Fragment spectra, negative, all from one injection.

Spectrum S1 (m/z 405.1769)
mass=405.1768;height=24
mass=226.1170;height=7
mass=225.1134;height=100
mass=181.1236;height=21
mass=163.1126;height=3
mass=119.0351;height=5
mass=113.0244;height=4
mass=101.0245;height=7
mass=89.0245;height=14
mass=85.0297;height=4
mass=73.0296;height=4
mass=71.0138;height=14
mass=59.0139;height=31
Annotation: The ion is C18H29O10-. Likely class: Fatty Acyls. Estimated probability 1.00. CE 27.5.
Assigned peaks: 405.1768: precursor | 225.1134: C12H17O4- | 181.1236: C11H17O2- | 119.0351: C4H7O4- | 113.0244: C5H5O3- | 101.0245: C4H5O3- | 89.0245: C3H5O3- | 85.0297: C4H5O2- | 73.0296: C3H5O2- | 71.0138: C3H3O2- | 59.0139: C2H3O2-

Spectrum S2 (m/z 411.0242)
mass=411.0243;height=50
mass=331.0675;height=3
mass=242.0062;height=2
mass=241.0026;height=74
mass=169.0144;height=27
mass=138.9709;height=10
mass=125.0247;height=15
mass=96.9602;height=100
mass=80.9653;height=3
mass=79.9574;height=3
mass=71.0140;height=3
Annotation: The ion is C13H15O13S-. Estimated probability 1.00. CE 27.5.
Assigned peaks: 411.0243: precursor | 241.0026: C6H9O8S- | 169.0144: C7H5O5- | 138.9709: C2H3O5S- | 125.0247: C6H5O3- | 96.9602: HO4S-

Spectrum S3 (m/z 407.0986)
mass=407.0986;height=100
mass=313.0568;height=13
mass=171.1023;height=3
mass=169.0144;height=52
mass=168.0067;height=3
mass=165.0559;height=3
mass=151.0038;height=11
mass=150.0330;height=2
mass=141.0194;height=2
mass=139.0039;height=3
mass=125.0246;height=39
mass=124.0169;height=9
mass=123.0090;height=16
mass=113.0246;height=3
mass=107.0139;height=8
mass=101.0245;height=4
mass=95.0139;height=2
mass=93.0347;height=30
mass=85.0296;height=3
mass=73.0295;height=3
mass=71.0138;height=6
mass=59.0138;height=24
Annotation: C19H19O10-; most likely C19H20O10 as [M-H]-. No structure assigned. Estimated probability 0.99. CE 27.5.
Assigned peaks: 407.0986: precursor | 313.0568: C13H13O9- | 169.0144: C7H5O5- | 165.0559: C9H9O3- | 141.0194: C6H5O4- | 125.0246: C6H5O3- | 124.0169: C6H4O3-• | 113.0246: C5H5O3- | 101.0245: C4H5O3- | 95.0139: C5H3O2- | 93.0347: C6H5O- | 85.0296: C4H5O2- | 73.0295: C3H5O2- | 71.0138: C3H3O2- | 59.0138: C2H3O2-

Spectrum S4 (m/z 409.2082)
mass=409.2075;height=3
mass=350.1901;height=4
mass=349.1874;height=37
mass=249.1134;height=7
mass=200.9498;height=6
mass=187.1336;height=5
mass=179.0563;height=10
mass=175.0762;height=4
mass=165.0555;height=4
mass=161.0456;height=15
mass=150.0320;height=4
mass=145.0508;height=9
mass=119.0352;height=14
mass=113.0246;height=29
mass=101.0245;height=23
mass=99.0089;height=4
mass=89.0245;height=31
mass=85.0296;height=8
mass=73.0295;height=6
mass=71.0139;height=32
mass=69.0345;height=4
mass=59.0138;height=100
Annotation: The ion is C18H33O10-. Estimated probability 0.99. CE 27.5.
Assigned peaks: 409.2075: precursor | 349.1874: C16H29O8- | 187.1336: C10H19O3- | 179.0563: C6H11O6- | 165.0555: C9H9O3- | 161.0456: C6H9O5- | 145.0508: C6H9O4- | 119.0352: C4H7O4- | 113.0246: C5H5O3- | 101.0245: C4H5O3- | 89.0245: C3H5O3- | 85.0296: C4H5O2- | 73.0295: C3H5O2- | 71.0139: C3H3O2- | 69.0345: C4H5O- | 59.0138: C2H3O2-

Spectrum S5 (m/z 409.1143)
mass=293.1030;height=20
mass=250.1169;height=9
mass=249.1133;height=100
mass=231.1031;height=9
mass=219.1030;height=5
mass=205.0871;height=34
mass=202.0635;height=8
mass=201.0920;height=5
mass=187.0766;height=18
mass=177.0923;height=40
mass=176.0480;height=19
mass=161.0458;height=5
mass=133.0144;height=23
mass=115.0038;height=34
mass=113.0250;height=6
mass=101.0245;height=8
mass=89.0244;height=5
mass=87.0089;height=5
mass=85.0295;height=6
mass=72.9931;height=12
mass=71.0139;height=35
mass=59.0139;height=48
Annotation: C19H21O10-; most likely C19H22O10 as [M-H]-. No structure assigned. Estimated probability 0.98. CE 27.5.
Assigned peaks: 293.1030: C15H17O6- | 249.1133: C14H17O4- | 231.1031: C14H15O3- | 219.1030: C13H15O3- | 205.0871: C12H13O3- | 201.0920: C13H13O2- | 187.0766: C12H11O2- | 177.0923: C11H13O2- | 176.0480: C10H8O3-• | 161.0458: C6H9O5- | 133.0144: C4H5O5- | 115.0038: C4H3O4- | 113.0250: C5H5O3- | 101.0245: C4H5O3- | 89.0244: C3H5O3- | 87.0089: C3H3O3- | 85.0295: C4H5O2- | 72.9931: C2HO3- | 71.0139: C3H3O2- | 59.0139: C2H3O2-

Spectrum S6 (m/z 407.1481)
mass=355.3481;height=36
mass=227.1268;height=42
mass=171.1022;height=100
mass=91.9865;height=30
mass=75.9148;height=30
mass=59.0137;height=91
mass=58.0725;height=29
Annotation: No annotation. CE 27.5.

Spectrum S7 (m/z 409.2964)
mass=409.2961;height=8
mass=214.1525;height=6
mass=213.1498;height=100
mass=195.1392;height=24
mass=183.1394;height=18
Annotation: The ion is C24H41O5-. Estimated probability 1.00. CE 27.5.
Assigned peaks: 409.2961: precursor | 213.1498: C12H21O3- | 195.1392: C12H19O2- | 183.1394: C11H19O2-

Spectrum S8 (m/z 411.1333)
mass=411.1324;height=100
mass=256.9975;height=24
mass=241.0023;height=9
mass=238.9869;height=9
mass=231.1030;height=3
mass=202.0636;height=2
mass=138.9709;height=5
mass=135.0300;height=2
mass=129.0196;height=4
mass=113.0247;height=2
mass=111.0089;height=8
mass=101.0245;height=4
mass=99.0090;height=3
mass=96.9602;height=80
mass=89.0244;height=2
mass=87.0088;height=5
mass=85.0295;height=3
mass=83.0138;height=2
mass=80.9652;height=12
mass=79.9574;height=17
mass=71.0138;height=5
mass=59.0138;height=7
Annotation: The ion is C16H27O10S-. Estimated probability 0.99. CE 27.5.
Assigned peaks: 411.1324: precursor | 256.9975: C6H9O9S- | 241.0023: C6H9O8S- | 238.9869: C6H7O8S- | 231.1030: C14H15O3- | 138.9709: C2H3O5S- | 129.0196: C5H5O4- | 111.0089: C5H3O3- | 101.0245: C4H5O3- | 99.0090: C4H3O3- | 96.9602: HO4S- | 87.0088: C3H3O3- | 80.9652: HO3S- | 71.0138: C3H3O2- | 59.0138: C2H3O2-

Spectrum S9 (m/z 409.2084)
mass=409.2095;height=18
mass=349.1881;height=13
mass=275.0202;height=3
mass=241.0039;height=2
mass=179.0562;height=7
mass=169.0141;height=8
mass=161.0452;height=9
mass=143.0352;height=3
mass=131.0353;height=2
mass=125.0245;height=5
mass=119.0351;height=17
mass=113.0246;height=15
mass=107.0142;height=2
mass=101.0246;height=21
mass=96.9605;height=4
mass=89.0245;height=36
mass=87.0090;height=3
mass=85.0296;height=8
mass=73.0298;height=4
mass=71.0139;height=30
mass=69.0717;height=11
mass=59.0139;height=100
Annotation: The ion is C18H33O10-. Estimated probability 0.99. CE 27.5.
Assigned peaks: 409.2095: precursor | 349.1881: C16H29O8- | 179.0562: C6H11O6- | 169.0141: C7H5O5- | 161.0452: C6H9O5- | 125.0245: C6H5O3- | 119.0351: C4H7O4- | 113.0246: C5H5O3- | 101.0246: C4H5O3- | 89.0245: C3H5O3- | 85.0296: C4H5O2- | 73.0298: C3H5O2- | 71.0139: C3H3O2- | 69.0717: C5H9- | 59.0139: C2H3O2-

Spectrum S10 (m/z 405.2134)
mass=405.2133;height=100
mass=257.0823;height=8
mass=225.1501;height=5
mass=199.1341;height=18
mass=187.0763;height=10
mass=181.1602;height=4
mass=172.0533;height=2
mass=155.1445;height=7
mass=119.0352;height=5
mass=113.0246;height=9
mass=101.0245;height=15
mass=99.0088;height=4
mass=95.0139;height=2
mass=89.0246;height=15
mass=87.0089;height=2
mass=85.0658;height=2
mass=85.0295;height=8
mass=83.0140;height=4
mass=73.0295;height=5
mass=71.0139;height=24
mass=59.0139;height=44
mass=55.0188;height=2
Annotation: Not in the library, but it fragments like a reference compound (CC(CCC1C(C(=O)O)=CC(=O)CC1(C)C)OC1OC(CO)C(O)C(O)C1O) offset by +4.0313 = +H4. So [M-H]- of C19H34O9. The link is tentative. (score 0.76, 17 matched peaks). CE 27.5.
Assigned peaks: 405.2133: precursor | 225.1501: C13H21O3- | 181.1602: C12H21O- | 119.0352: C4H7O4- | 113.0246: C5H5O3- | 101.0245: C4H5O3- | 99.0088: C4H3O3- | 95.0139: C5H3O2- | 89.0246: C3H5O3- | 87.0089: C3H3O3- | 85.0295: C4H5O2- | 83.0140: C4H3O2- | 73.0295: C3H5O2- | 71.0139: C3H3O2- | 59.0139: C2H3O2- | 55.0188: C3H3O-

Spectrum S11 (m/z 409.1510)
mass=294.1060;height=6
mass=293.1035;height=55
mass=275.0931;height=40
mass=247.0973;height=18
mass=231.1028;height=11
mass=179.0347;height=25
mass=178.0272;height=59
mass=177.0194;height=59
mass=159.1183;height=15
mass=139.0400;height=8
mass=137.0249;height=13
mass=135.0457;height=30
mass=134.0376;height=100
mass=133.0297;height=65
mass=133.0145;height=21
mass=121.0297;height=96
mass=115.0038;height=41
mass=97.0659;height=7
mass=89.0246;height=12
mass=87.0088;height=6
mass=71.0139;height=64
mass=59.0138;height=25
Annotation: Best ion formula, uncertain: C20H25O9-. Estimated probability 0.58. CE 27.5.
Assigned peaks: 293.1035: C15H17O6- | 275.0931: C15H15O5- | 247.0973: C14H15O4- | 231.1028: C14H15O3- | 179.0347: C9H7O4- | 178.0272: C9H6O4-• | 177.0194: C9H5O4- | 159.1183: C12H15- | 139.0400: C7H7O3- | 137.0249: C7H5O3- | 135.0457: C8H7O2- | 134.0376: C8H6O2-• | 133.0297: C8H5O2- | 133.0145: C4H5O5- | 121.0297: C7H5O2- | 115.0038: C4H3O4- | 97.0659: C6H9O- | 89.0246: C3H5O3- | 87.0088: C3H3O3- | 71.0139: C3H3O2- | 59.0138: C2H3O2-

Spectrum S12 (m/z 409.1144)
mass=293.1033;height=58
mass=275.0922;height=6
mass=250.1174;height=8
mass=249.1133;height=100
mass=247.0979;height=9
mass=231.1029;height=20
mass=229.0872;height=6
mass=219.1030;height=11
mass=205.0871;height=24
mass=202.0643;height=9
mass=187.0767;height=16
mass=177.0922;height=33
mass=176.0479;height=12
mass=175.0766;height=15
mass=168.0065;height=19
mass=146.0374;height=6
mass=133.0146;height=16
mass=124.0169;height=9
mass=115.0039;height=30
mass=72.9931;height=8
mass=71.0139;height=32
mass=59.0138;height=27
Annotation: C19H21O10-; most likely C19H22O10 as [M-H]-. No structure assigned. Estimated probability 0.98. CE 27.5.
Assigned peaks: 293.1033: C15H17O6- | 275.0922: C15H15O5- | 249.1133: C14H17O4- | 247.0979: C14H15O4- | 231.1029: C14H15O3- | 229.0872: C14H13O3- | 219.1030: C13H15O3- | 205.0871: C12H13O3- | 187.0767: C12H11O2- | 177.0922: C11H13O2- | 176.0479: C10H8O3-• | 175.0766: C11H11O2- | 168.0065: C7H4O5-• | 133.0146: C4H5O5- | 115.0039: C4H3O4- | 72.9931: C2HO3- | 71.0139: C3H3O2- | 59.0138: C2H3O2-

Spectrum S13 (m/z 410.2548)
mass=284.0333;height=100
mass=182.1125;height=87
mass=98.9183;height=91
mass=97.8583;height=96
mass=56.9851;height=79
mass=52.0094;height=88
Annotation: Unknown. CE 27.5.

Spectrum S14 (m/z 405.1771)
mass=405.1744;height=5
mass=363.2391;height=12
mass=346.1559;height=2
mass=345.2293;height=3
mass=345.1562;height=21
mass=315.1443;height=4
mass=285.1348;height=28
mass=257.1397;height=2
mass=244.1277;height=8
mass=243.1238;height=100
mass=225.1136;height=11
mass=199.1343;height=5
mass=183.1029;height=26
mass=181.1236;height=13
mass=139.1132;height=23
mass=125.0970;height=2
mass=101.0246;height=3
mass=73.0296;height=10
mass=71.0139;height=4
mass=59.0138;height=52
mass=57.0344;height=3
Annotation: The ion is C18H29O10-. Estimated probability 1.00. CE 27.5.
Assigned peaks: 405.1744: precursor | 345.1562: C16H25O8- | 285.1348: C14H21O6- | 243.1238: C12H19O5- | 225.1136: C12H17O4- | 199.1343: C11H19O3- | 183.1029: C10H15O3- | 181.1236: C11H17O2- | 139.1132: C9H15O- | 73.0296: C3H5O2- | 71.0139: C3H3O2- | 59.0138: C2H3O2-

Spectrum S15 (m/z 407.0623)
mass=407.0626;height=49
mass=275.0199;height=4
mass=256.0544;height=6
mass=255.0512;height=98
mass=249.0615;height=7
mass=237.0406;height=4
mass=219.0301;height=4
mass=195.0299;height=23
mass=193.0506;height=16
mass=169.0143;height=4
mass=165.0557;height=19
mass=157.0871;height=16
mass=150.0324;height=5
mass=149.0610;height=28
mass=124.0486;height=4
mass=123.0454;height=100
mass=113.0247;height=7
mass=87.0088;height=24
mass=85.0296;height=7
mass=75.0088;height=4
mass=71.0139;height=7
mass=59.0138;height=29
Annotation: Best ion formula, uncertain: C18H15O11-. Estimated probability 0.84. CE 27.5.
Assigned peaks: 407.0626: precursor | 275.0199: C13H7O7- | 255.0512: C11H11O7- | 219.0301: C11H7O5- | 195.0299: C9H7O5- | 193.0506: C10H9O4- | 169.0143: C7H5O5- | 165.0557: C9H9O3- | 149.0610: C9H9O2- | 123.0454: C7H7O2- | 113.0247: C5H5O3- | 87.0088: C3H3O3- | 85.0296: C4H5O2- | 75.0088: C2H3O3- | 71.0139: C3H3O2- | 59.0138: C2H3O2-

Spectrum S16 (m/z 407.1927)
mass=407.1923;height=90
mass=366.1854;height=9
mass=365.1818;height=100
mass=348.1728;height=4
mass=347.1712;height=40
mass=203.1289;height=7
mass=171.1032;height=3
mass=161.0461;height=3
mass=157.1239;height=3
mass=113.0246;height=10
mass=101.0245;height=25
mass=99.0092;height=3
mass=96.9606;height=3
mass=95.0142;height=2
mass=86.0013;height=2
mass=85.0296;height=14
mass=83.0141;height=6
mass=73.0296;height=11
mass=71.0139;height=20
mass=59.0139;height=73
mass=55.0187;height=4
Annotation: The ion is C18H31O10-. Estimated probability 0.99. CE 27.5.
Assigned peaks: 407.1923: precursor | 365.1818: C16H29O9- | 347.1712: C16H27O8- | 203.1289: C10H19O4- | 113.0246: C5H5O3- | 101.0245: C4H5O3- | 85.0296: C4H5O2- | 83.0141: C4H3O2- | 73.0296: C3H5O2- | 71.0139: C3H3O2- | 59.0139: C2H3O2-

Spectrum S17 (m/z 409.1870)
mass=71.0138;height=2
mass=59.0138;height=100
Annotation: The ion is C21H29O8-. Estimated probability 0.98. CE 27.5.
Assigned peaks: 59.0138: C2H3O2-

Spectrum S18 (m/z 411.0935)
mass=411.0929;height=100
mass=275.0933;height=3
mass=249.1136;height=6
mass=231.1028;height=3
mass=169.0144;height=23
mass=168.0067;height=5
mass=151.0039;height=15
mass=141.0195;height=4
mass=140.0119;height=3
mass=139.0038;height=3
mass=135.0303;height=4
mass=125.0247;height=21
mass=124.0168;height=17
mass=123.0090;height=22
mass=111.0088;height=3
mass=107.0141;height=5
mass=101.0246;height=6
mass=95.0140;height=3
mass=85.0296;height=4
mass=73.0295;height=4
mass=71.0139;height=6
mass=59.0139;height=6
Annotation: C18H19O11-; most likely C18H20O11 as [M-H]-. No structure assigned. Likely class: Benzene and substituted derivatives. Estimated probability 0.97. CE 27.5.
Assigned peaks: 411.0929: precursor | 275.0933: C15H15O5- | 249.1136: C14H17O4- | 231.1028: C14H15O3- | 169.0144: C7H5O5- | 168.0067: C7H4O5-• | 141.0195: C6H5O4- | 140.0119: C6H4O4-• | 135.0303: C4H7O5- | 125.0247: C6H5O3- | 124.0168: C6H4O3-• | 111.0088: C5H3O3- | 101.0246: C4H5O3- | 95.0140: C5H3O2- | 85.0296: C4H5O2- | 73.0295: C3H5O2- | 71.0139: C3H3O2- | 59.0139: C2H3O2-

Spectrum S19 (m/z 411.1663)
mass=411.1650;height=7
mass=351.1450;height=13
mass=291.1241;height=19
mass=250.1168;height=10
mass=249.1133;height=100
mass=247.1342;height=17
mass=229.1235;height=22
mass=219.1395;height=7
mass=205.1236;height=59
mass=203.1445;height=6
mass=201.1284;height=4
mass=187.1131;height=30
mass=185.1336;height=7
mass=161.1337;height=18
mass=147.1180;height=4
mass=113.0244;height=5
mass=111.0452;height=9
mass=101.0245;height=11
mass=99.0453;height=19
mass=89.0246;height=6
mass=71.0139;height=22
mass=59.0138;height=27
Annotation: The ion is C20H27O9-. Estimated probability 0.99. CE 27.5.
Assigned peaks: 411.1650: precursor | 351.1450: C18H23O7- | 291.1241: C16H19O5- | 249.1133: C14H17O4- | 247.1342: C15H19O3- | 229.1235: C15H17O2- | 219.1395: C14H19O2- | 205.1236: C13H17O2- | 203.1445: C14H19O- | 187.1131: C13H15O- | 185.1336: C14H17- | 161.1337: C12H17- | 113.0244: C5H5O3- | 111.0452: C6H7O2- | 101.0245: C4H5O3- | 99.0453: C5H7O2- | 89.0246: C3H5O3- | 71.0139: C3H3O2- | 59.0138: C2H3O2-

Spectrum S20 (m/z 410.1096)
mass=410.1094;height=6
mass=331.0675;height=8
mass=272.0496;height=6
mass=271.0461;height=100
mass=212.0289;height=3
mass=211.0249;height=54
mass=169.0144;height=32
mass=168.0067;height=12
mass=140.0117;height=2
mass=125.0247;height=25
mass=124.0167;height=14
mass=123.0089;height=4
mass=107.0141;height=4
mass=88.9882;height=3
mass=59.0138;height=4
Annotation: C18H20NO10-; most likely C18H21NO10 as [M-H]-. No structure assigned. Estimated probability 0.90. CE 27.5.
Assigned peaks: 410.1094: precursor | 331.0675: C13H15O10- | 271.0461: C11H11O8- | 211.0249: C9H7O6- | 169.0144: C7H5O5- | 168.0067: C7H4O5-• | 125.0247: C6H5O3- | 124.0167: C6H4O3-• | 59.0138: C2H3O2-
Structure candidates for C18H21NO10 [M-H]-, most likely first: 17% CCC(C#N)=COC1OC(COC(=O)c2cc(O)c(O)c(O)c2)C(O)C(O)C1O | 3% CC(C#N)=CCOC1OC(COC(=O)c2cc(O)c(O)c(O)c2)C(O)C(O)C1O (in silico) | 80% other

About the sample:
Study organism: Stachyurus yunnanensis
Mass spectrometer: Q Exactive
Study: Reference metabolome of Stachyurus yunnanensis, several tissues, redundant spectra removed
